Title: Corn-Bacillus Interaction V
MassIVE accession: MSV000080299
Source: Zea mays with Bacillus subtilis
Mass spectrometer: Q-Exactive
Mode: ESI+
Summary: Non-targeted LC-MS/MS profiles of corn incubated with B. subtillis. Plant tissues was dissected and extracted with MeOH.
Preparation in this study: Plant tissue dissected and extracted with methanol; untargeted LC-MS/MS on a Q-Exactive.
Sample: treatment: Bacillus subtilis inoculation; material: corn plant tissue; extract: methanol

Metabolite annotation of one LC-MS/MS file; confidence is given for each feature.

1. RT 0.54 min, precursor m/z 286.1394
84.045 14 C4H6NO+
100.040 4 C4H6NO2+ (loss of C8H14N2O3)
116.071 16 C5H10NO2+ (loss of C7H10N2O3)
127.088 2
129.102 8 C6H13N2O+ (loss of C6H7NO4)
143.083 4
171.079 6
173.092 15 C7H13N2O3+ (loss of C5H7NO2)
187.108 100 C8H15N2O3+ (loss of C4H5NO2)
188.112 12
197.092 13 C9H13N2O3+ (loss of C3H7NO2)
208.886 4
226.898 6
240.912 2
244.007 4
264.876 4
282.886 4
Annotation: C12H20N3O5+; most likely C12H19N3O5 as [M+H]+. No structure assigned.

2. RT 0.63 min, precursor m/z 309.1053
98.061 5 C5H8NO+
116.072 6 C5H10NO2+ (loss of C7H8NNaO4)
120.082 4 C8H10N+ (loss of C4H8NNaO6)
123.045 5 C7H7O2+ (loss of C5H11N2NaO4)
127.895 4
136.077 8
138.052 30 C5H9NNaO2+ (loss of C7H9NO4)
144.818 3
165.057 15 C12H7N+•
182.083 8
194.044 7 C9H8NO4+ (loss of C3H10NNaO2)
195.114 7
212.053 89 C7H11NNaO5+ (loss of C5H7NO)
213.058 6
213.127 35
286.934 9
309.105 100 C12H18N2NaO6+ (precursor)
Annotation: C12H18N2NaO6+; most likely C12H18N2O6 as [M+Na]+. No structure assigned. This ion alone may not settle the call.

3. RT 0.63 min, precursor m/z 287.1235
84.045 13 C4H6NO+
90.977 6
102.055 15 C4H8NO2+ (loss of C8H11NO4)
116.071 100 C5H10NO2+ (loss of C7H9NO4)
117.074 7
126.091 2
144.066 10 C6H10NO3+ (loss of C6H9NO3)
172.060 8 C7H10NO4+ (loss of C5H9NO2)
220.935 2
237.909 3
Annotation: C12H19N2O6+; most likely C12H18N2O6 as [M+H]+. No structure assigned.
Chance of each structure for C12H18N2O6 [M+H]+: CC(=O)NC(CCC(=O)O)C(=O)N1CCCC1C(=O)O (in silico), p=15%; other, p=85%

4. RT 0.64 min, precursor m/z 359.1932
86.060 35 C4H8NO+
86.097 12 C5H12N+
143.120 13
189.087 100 C7H13N2O4+ (loss of C8H14N2O2)
190.091 10
206.932 2
245.116 2
261.130 5
Annotation: C15H27N4O6+; most likely C15H26N4O6 as [M+H]+. No structure assigned.
Chance of each structure for C15H26N4O6 [M+H]+: CC(C)CC(NC(=O)CN)C(=O)N1CC(O)CC1C(=O)NCC(=O)O (in silico), p=10%; CCC(C)C(NC(=O)CN)C(=O)N1CC(O)CC1C(=O)NCC(=O)O (in silico), p=4%; other, p=86%

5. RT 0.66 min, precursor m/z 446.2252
81.043 3
86.060 57 C4H8NO+
86.097 7 C5H12N+
92.890 3
136.063 3
143.082 22 C6H11N2O2+
143.119 6
145.062 5
171.076 39 C7H11N2O3+
258.112 16 C15H16NO3+ (loss of C3H16N4O5)
276.118 100 C10H18N3O6+ (loss of C8H14N2O2)
277.126 14
Annotation: C18H32N5O8+; most likely C18H31N5O8 as [M+H]+. No structure assigned.
Chance of each structure for C18H31N5O8 [M+H]+: CC(C)CC(NC(=O)CN)C(=O)N1CC(O)CC1C(=O)NCC(=O)NC(CO)C(=O)O (in silico), p=7%; CCC(C)C(NC(=O)CN)C(=O)N1CC(O)CC1C(=O)NCC(=O)NC(CO)C(=O)O (in silico), p=4%; other, p=89%

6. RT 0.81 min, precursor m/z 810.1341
88.022 4
99.056 8
103.022 3
136.062 32 C5H6N5+ protonated adenine
142.087 5
159.059 28 C6H11N2OS+
175.055 3
184.099 8
201.070 18
261.131 3
303.137 100
304.140 21
305.138 2
428.038 15
429.043 2
508.013 2
712.156 2
Annotation: Putatively Acetyl-CoA (C23H38N7O17P3S, [M+H]+): CC(=O)SCCNC(=O)CCNC(=O)C(O)C(C)(C)COP(=O)(O)OP(=O)(O)OCC1OC(n2cnc3c(N)ncnc32)C(O)C1OP(=O)(O)O

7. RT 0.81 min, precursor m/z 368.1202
113.864 2
117.056 3
124.089 3
136.063 10 C7H8N2O+•
162.079 17 C9H10N2O+•
188.059 5
192.053 7
206.069 4
232.149 2
232.931 5
234.065 6
250.942 5
252.072 100 C9H10N5O4+ (loss of C5H8O3)
253.079 13 C6H13N4O7+ (loss of C8H5N)
Annotation: C14H18N5O7+; most likely C14H17N5O7 as [M+H]+. No structure assigned.
Chance of each structure for C14H17N5O7 [M+H]+: O=C(O)CC(Nc1ncnc2c1ncn2C1CC(O)C(CO)O1)C(=O)O (in silico), p=21%; other, p=79%

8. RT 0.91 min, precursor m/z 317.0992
81.034 2
85.028 20 C4H5O2+
86.097 3
98.984 100 H4O4P+
109.028 25 C6H5O2+
127.039 18 C6H7O3+ (loss of C4H15O6P)
145.049 25 C6H9O4+ (loss of C4H13O5P)
221.094 2
225.018 3
243.026 11 C6H12O8P+ (loss of C4H10O)
267.884 2
Annotation: C10H22O9P+; most likely C10H21O9P as [M+H]+. No structure assigned.
Chance of each structure for C10H21O9P [M+H]+: CCCCOC1OC(COP(=O)(O)O)C(O)C(O)C1O (in silico), p=8%; CCC(C)OC1OC(COP(=O)(O)O)C(O)C(O)C1O (in silico), p=3%; other, p=89%
